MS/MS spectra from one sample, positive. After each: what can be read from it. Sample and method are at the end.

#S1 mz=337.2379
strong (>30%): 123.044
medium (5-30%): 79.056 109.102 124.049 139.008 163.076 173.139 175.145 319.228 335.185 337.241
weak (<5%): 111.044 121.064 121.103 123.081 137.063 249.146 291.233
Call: The ion is C20H33O4+. Elutes at 6.3 min.
Peak formulas, by exact mass: 109.102: C8H13+ | 111.044: C6H7O2+ | 123.044: C7H7O2+ | 123.081: C8H11O+ | 163.076: C10H11O2+ | 291.233: C19H31O2+ (loss of CH2O2) | 319.228: C20H31O3+ (loss of H2O) | 337.241: C20H33O4+ precursor

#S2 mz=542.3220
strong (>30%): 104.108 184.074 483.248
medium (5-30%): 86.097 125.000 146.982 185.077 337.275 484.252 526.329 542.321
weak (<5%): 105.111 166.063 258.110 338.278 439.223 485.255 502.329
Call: The ion is C26H50NNaO7P+. Class: Glycerophospholipids. Elutes at 6.4 min.
Peak formulas, by exact mass: 86.097: C5H12N+ | 104.108: C5H14NO+ | 146.982: C2H5NaO4P+ | 483.248: C23H41NaO7P+ (loss of C3H9N) | 542.321: C26H50NNaO7P+ precursor

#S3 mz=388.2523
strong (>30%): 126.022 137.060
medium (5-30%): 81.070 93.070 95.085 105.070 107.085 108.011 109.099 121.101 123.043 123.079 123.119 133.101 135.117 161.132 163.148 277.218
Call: Tentative: FA 18:2 amide of taurine (C20H37NO4S, [M+H]+). Belongs to N-acyl amide. Elutes at 6.5 min.
Peak formulas, by exact mass: 81.070: C6H9+ | 93.070: C7H9+ | 105.070: C8H9+ | 107.085: C8H11+ | 108.011: C2H6NO2S+ | 121.101: C9H13+ | 126.022: C2H8NO3S+ | 133.101: C10H13+ | 135.117: C10H15+ | 163.148: C12H19+

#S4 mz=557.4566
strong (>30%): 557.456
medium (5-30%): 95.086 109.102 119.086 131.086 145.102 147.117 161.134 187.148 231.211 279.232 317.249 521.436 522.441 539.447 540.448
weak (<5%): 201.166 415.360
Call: Tentative composition C36H61O4+. Elutes at 6.6 min.
Peak formulas, by exact mass: 95.086: C7H11+ | 109.102: C8H13+ | 119.086: C9H11+ | 131.086: C10H11+ | 145.102: C11H13+ | 147.117: C11H15+ | 161.134: C12H17+ | 187.148: C14H19+ | 231.211: C17H27+ | 279.232: C18H31O2+ | 317.249: C21H33O2+ | 415.360: C28H47O2+ | 521.436: C36H57O2+ (loss of 2 H2O) | 539.447: C36H59O3+ (loss of H2O) | 557.456: C36H61O4+ precursor

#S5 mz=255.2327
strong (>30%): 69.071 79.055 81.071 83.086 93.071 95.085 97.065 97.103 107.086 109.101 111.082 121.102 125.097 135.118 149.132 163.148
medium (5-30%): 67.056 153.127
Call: The ion is C16H31O2+. Class: Fatty Acyls. Elutes at 6.6 min.
Peak formulas, by exact mass: 79.055: C6H7+ | 81.071: C6H9+ | 83.086: C6H11+ | 93.071: C7H9+ | 95.085: C7H11+ | 97.065: C6H9O+ | 107.086: C8H11+ | 109.101: C8H13+ | 121.102: C9H13+ | 125.097: C8H13O+ | 135.118: C10H15+ | 153.127: C10H17O+

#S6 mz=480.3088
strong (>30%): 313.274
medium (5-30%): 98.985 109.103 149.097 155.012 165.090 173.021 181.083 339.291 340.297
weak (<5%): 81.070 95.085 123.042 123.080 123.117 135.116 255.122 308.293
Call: The ion is C23H47NO7P+. Class: Glycerophospholipids. Elutes at 6.7 min.
Peak formulas, by exact mass: 81.070: C6H9+ | 95.085: C7H11+ | 98.985: H4O4P+ | 123.117: C9H15+ | 149.097: C10H13O+ | 155.012: C3H8O5P+ | 173.021: C3H10O6P+ | 313.274: C19H37O3+ | 339.291: C21H39O3+

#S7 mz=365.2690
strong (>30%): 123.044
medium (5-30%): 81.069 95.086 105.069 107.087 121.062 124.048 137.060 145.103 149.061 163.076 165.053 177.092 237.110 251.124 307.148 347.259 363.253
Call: Tentative composition C22H37O4+. Elutes at 6.9 min.
Peak formulas, by exact mass: 81.069: C6H9+ | 95.086: C7H11+ | 107.087: C8H11+ | 123.044: C7H7O2+ | 137.060: C8H9O2+ | 149.061: C9H9O2+ | 163.076: C10H11O2+ | 177.092: C11H13O2+ | 347.259: C22H35O3+ (loss of H2O)

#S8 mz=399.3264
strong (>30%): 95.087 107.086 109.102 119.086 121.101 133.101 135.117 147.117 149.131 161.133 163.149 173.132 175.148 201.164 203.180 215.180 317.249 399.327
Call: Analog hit: 5beta-Cholestane-3alpha,7alpha,26-triol | CC(CO)CCCC(C)C1CCC2C3C(O)CC4CC(O)CCC4(C)C3CCC12C | [M+H-2H2O]+ | delta +13.9793 | +O -H2. 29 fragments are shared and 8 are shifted. Ion formula C27H43O2+. Most simply CH2 oxidized to a carbonyl, position undetermined. Treat the relationship as a lead only. Elutes at 6.9 min.
Peak formulas, by exact mass: 95.087: C7H11+ | 107.086: C8H11+ | 109.102: C8H13+ | 119.086: C9H11+ | 121.101: C9H13+ | 133.101: C10H13+ | 135.117: C10H15+ | 147.117: C11H15+ | 161.133: C12H17+ | 163.149: C12H19+ | 173.132: C13H17+ | 175.148: C13H19+ | 201.164: C15H21+ | 203.180: C15H23+ | 215.180: C16H23+ | 317.249: C21H33O2+ (loss of C6H10) | 399.327: C27H43O2+ precursor

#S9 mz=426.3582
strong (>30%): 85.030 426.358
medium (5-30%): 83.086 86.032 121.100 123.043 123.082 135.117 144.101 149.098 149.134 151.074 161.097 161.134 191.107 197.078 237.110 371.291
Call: The ion is C25H48NO4+. Elutes at 7.0 min.
Peak formulas, by exact mass: 83.086: C6H11+ | 85.030: C4H5O2+ | 123.082: C8H11O+ | 135.117: C10H15+ | 149.098: C10H13O+ | 161.097: C11H13O+ | 161.134: C12H17+ | 191.107: C12H15O2+ | 426.358: C25H48NO4+ precursor

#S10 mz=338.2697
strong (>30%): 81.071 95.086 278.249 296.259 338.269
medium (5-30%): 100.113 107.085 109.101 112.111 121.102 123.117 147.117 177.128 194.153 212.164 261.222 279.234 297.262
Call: The ion is C20H36NO3+. Elutes at 7.0 min.
Peak formulas, by exact mass: 81.071: C6H9+ | 95.086: C7H11+ | 100.113: C6H14N+ | 107.085: C8H11+ | 109.101: C8H13+ | 121.102: C9H13+ | 123.117: C9H15+ | 147.117: C11H15+ | 177.128: C12H17O+ | 261.222: C18H29O+ (loss of C2H7NO2) | 278.249: C18H32NO+ (loss of C2H4O2) | 279.234: C18H31O2+ (loss of C2H5NO) | 296.259: C18H34NO2+ (loss of C2H2O) | 338.269: C20H36NO3+ precursor

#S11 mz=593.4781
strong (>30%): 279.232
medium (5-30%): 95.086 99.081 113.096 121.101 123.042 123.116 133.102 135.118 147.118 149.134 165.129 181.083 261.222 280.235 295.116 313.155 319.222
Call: The ion is C36H65O6+. Elutes at 7.0 min.
Peak formulas, by exact mass: 95.086: C7H11+ | 99.081: C6H11O+ | 113.096: C7H13O+ | 121.101: C9H13+ | 123.116: C9H15+ | 133.102: C10H13+ | 135.118: C10H15+ | 147.118: C11H15+ | 149.134: C11H17+ | 165.129: C11H17O+ | 261.222: C18H29O+ | 279.232: C18H31O2+

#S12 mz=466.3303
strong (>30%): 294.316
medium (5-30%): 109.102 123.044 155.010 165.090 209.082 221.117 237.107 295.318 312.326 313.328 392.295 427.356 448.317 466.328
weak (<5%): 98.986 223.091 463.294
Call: C23H49NO6P+; most likely C23H48NO6P as [M+H]+. No structure assigned. Class: Glycerophospholipids. Elutes at 7.3 min.
Peak formulas, by exact mass: 109.102: C8H13+ | 123.044: C7H7O2+ | 155.010: C3H8O5P+ | 221.117: C13H17O3+ | 294.316: C20H40N+ | 312.326: C20H42NO+ | 392.295: C20H43NO4P+ (loss of C3H6O2) | 466.328: C23H49NO6P+ precursor
Chance of each structure for C23H48NO6P [M+H]+: CCCCCCCCC=CCCCCCCCCNCCOP(=O)(O)OCC(O)CO (in silico) (0.09) | something else (0.91)

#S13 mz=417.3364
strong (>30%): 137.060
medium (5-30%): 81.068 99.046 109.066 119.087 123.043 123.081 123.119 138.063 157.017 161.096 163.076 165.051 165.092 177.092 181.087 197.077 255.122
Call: The ion is C27H45O3+. Elutes at 7.5 min.
Peak formulas, by exact mass: 109.066: C7H9O+ | 119.087: C9H11+ | 123.081: C8H11O+ | 137.060: C8H9O2+ | 161.096: C11H13O+ | 163.076: C10H11O2+ | 165.092: C10H13O2+ | 177.092: C11H13O2+ | 181.087: C10H13O3+

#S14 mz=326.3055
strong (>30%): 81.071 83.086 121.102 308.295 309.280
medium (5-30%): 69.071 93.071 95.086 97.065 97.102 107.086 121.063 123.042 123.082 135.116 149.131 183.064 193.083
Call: The ion is C20H40NO2+. Elutes at 7.7 min.
Peak formulas, by exact mass: 69.071: C5H9+ | 81.071: C6H9+ | 83.086: C6H11+ | 93.071: C7H9+ | 95.086: C7H11+ | 97.065: C6H9O+ | 97.102: C7H13+ | 107.086: C8H11+ | 121.102: C9H13+ | 123.082: C8H11O+ | 308.295: C20H38NO+ (loss of H2O) | 309.280: C20H37O2+ (loss of NH3)

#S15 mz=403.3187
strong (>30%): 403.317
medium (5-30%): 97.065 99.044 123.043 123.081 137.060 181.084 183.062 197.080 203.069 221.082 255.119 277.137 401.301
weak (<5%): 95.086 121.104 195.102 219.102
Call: No confident match or formula. Elutes at 8.1 min.

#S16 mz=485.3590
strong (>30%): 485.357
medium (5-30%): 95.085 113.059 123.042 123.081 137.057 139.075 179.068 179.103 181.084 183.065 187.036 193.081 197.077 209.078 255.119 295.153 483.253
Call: Unassigned. Elutes at 8.2 min.

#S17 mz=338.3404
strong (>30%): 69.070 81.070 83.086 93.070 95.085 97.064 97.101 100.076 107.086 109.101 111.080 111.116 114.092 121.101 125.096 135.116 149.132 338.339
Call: C22H43NO, seen as [M+H]+: FA 22:1 amide. Compound class: fatty acid amide. Elutes at 9.2 min.
Peak formulas, by exact mass: 69.070: C5H9+ | 81.070: C6H9+ | 83.086: C6H11+ | 93.070: C7H9+ | 95.085: C7H11+ | 97.064: C6H9O+ | 97.101: C7H13+ | 100.076: C5H10NO+ | 107.086: C8H11+ | 109.101: C8H13+ | 111.080: C7H11O+ | 111.116: C8H15+ | 114.092: C6H12NO+ | 125.096: C8H13O+ | 135.116: C10H15+ | 338.339: C22H44NO+ precursor

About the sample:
Species: Mus musculus
Mass spectrometer: maXis
Preparation in this study: Fecal samples extracted with methanol; C18 reversed-phase UHPLC, Bruker maXis Impact, positive polarity LC-MS/MS.
Sample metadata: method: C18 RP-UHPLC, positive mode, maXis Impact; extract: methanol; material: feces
Dataset: SEED Mouse Fecal
Repository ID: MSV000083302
